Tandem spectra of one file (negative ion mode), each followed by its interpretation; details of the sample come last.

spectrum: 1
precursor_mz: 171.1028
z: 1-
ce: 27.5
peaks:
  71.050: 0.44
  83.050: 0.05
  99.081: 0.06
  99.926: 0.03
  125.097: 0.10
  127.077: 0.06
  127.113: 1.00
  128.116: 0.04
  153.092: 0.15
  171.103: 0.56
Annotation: Ion formula C9H15O3-; adduct and structure open. Estimated probability 1.00.

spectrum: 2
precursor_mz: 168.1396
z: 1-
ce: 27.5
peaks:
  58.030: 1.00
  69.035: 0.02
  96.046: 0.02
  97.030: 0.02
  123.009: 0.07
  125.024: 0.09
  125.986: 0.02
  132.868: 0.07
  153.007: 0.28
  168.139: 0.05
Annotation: Likely formula C10H19NO ([M-H]-, ion C10H18NO-). Estimated probability 0.95.

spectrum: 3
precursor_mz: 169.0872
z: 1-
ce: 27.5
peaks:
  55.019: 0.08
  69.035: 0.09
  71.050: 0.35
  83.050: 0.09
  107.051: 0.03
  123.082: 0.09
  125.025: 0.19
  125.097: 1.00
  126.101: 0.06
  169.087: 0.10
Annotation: Ion formula C9H13O3-; adduct and structure open. Estimated probability 1.00.

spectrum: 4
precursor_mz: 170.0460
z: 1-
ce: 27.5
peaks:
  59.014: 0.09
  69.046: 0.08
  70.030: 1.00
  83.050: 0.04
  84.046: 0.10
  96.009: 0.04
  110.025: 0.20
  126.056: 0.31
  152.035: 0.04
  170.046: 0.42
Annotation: Fragment formulas: 126.056 C6H8NO2-, 110.025 C5H4NO2-, 84.046 C4H6NO-, 83.050 C5H7O-, 70.030 C3H4NO-, 59.014 C2H3O2-. Ion formula C7H8NO4-; adduct and structure open. Estimated probability 1.00.

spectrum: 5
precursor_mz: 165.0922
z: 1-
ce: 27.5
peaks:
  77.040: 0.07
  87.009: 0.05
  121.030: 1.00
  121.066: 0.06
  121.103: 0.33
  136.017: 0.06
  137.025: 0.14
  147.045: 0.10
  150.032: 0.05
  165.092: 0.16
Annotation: Ion formula C10H13O2-; adduct and structure open. Estimated probability 1.00.

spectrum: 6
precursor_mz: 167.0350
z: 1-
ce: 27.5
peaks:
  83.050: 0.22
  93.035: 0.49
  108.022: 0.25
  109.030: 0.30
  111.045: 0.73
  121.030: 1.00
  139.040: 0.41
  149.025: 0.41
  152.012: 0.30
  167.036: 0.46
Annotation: Ion formula C8H7O4-; adduct and structure open. Estimated probability 1.00.

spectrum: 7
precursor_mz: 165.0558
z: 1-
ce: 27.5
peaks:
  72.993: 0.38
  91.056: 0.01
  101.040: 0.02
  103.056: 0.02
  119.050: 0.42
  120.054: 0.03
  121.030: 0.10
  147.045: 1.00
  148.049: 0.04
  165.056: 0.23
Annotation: Neutral formula C9H10O3 ([M-H]-); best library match 3-phenyllactic acid, SMILES O=C(O)C(O)Cc1ccccc1. No standard was run, so an isomer is possible.

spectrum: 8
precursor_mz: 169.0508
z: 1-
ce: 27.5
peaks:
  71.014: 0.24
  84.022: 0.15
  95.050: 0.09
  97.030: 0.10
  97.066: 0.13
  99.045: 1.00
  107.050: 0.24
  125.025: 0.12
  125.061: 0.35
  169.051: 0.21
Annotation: Likely formula C8H10O4 ([M-H]-, ion C8H9O4-). Estimated probability 0.98.
Candidates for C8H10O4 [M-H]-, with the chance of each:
11% 4-but-3-enoxy-4-oxobut-2-enoic acid, C=CCCOC(=O)C=CC(=O)O
8% 4-(2-methylprop-2-enoxy)-4-oxobut-2-enoic acid, C=C(C)COC(=O)C=CC(=O)O
81% not listed

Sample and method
Organism listed for the study: Lygodium japonicum
Acquired on: Q Exactive
Title: Reference metabolome of Lygodium japonicum, several tissues, redundant spectra removed
